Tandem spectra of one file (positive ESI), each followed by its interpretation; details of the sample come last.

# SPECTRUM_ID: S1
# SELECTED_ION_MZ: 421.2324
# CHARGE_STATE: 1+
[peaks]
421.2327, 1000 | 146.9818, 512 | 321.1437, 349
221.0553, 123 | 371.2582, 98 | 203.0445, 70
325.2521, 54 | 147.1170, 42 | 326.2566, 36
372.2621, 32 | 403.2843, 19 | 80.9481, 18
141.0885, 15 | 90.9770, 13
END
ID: C18H39O7P, [M+Na]+: Tri(butoxyethyl)phosphate or an isomer (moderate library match). CCCCOCCOP(=O)(OCCOCCCC)OCCOCCCC. (Organic acids and derivatives > Organic phosphoric acids and derivatives). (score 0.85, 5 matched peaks). RT 6.6 min.
Peak formulas, by exact mass: 141.0885 = C6H14NaO2+; 146.9818 = C2H5NaO4P+; 203.0445 = C6H13NaO4P+; 221.0553 = C6H15NaO5P+; 321.1437 = C12H27NaO6P+; 421.2327 = precursor

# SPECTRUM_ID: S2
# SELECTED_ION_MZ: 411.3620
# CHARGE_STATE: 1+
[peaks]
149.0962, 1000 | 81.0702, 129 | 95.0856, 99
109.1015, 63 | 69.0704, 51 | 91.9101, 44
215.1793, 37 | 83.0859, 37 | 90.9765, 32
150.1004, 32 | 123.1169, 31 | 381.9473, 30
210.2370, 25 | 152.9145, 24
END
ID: Composition C29H47O+; not identified further. RT 6.7 min.
Peak formulas, by exact mass: 69.0704 = C5H9+; 81.0702 = C6H9+; 95.0856 = C7H11+; 109.1015 = C8H13+; 149.0962 = C10H13O+

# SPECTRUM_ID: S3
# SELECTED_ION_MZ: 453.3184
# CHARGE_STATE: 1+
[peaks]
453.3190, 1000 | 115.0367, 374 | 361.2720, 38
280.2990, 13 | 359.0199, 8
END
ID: C24H46NaO6+; most likely C24H46O6 as [M+Na]+. No structure assigned. RT 6.6 min.
Peak formulas, by exact mass: 115.0367 = C3H8NaO3+; 361.2720 = C21H38NaO3+; 453.3190 = precursor

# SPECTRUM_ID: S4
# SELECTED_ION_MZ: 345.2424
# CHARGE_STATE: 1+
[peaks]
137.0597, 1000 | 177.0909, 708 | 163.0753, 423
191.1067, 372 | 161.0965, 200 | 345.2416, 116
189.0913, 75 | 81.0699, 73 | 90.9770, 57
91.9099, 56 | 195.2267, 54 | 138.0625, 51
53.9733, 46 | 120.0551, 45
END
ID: Composition C22H33O3+; not identified further. RT 6.5 min.
Peak formulas, by exact mass: 81.0699 = C6H9+; 137.0597 = C8H9O2+; 161.0965 = C11H13O+; 163.0753 = C10H11O2+; 177.0909 = C11H13O2+; 189.0913 = C12H13O2+; 191.1067 = C12H15O2+; 345.2416 = precursor

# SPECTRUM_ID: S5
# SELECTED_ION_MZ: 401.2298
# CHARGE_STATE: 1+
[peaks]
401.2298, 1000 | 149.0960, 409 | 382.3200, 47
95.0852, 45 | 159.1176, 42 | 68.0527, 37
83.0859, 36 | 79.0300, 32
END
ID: C22H34NaO5+; most likely C22H34O5 as [M+Na]+. No structure assigned. RT 6.5 min.
Peak formulas, by exact mass: 83.0859 = C6H11+; 95.0852 = C7H11+; 149.0960 = C10H13O+; 159.1176 = C12H15+; 401.2298 = precursor

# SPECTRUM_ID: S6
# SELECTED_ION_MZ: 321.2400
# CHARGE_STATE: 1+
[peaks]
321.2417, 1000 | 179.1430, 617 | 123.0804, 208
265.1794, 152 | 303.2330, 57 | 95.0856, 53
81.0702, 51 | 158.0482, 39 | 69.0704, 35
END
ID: Composition C20H33O3+; not identified further. RT 6.4 min.
Peak formulas, by exact mass: 69.0704 = C5H9+; 81.0702 = C6H9+; 95.0856 = C7H11+; 123.0804 = C8H11O+; 179.1430 = C12H19O+; 265.1794 = C16H25O3+; 303.2330 = C20H31O2+; 321.2417 = precursor

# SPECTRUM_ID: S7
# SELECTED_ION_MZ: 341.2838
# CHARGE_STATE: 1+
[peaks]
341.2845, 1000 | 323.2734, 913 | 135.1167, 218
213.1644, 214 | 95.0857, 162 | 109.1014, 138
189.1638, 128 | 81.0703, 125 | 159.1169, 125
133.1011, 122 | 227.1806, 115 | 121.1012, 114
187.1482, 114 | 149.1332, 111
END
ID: Composition C24H37O+; not identified further. Class: Steroids and steroid derivatives. RT 6.6 min.
Candidates, with the chance of each: CC(CCC=O)C1CCC2C3CCC4CC(O)CCC4(C)C3=CCC12C as [M+H-H2O]+ (0.04); CC(=O)CCCC1CCC2C3CC=C4CC(O)CCC4(C)C3CCC12C as [M+H-H2O]+ (0.03); Lithocholic acid, CC(CCC(=O)O)C1CCC2C3CCC4CC(O)CCC4(C)C3CCC12C as [M+H-2H2O]+ (0.03); something else (0.90)
Peak formulas, by exact mass: 81.0703 = C6H9+; 95.0857 = C7H11+; 109.1014 = C8H13+; 121.1012 = C9H13+; 133.1011 = C10H13+; 135.1167 = C10H15+; 149.1332 = C11H17+; 159.1169 = C12H15+; 187.1482 = C14H19+; 189.1638 = C14H21+; 213.1644 = C16H21+; 227.1806 = C17H23+; 323.2734 = C24H35+; 341.2845 = precursor

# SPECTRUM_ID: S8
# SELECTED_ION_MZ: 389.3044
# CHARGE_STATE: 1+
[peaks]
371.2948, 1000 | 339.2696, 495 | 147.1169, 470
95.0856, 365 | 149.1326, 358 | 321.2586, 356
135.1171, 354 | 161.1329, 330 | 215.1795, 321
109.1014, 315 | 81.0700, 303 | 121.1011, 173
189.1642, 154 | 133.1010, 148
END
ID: Composition C25H41O3+; not identified further. Class: Steroids and steroid derivatives. RT 6.8 min.
Peak formulas, by exact mass: 81.0700 = C6H9+; 95.0856 = C7H11+; 109.1014 = C8H13+; 121.1011 = C9H13+; 133.1010 = C10H13+; 135.1171 = C10H15+; 147.1169 = C11H15+; 149.1326 = C11H17+; 161.1329 = C12H17+; 189.1642 = C14H21+; 215.1795 = C16H23+; 321.2586 = C24H33+; 339.2696 = C24H35O+; 371.2948 = C25H39O2+

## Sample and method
Organism: Rattus norvegicus
MS platform: Q Exactive
Preparation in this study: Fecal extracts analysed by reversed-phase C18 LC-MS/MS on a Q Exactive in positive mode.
Treatment: prebiotic diet
Material: feces
Setting: chronic disruption of rhythms
Data set: ONR Primary - Rat - fecal
Accession: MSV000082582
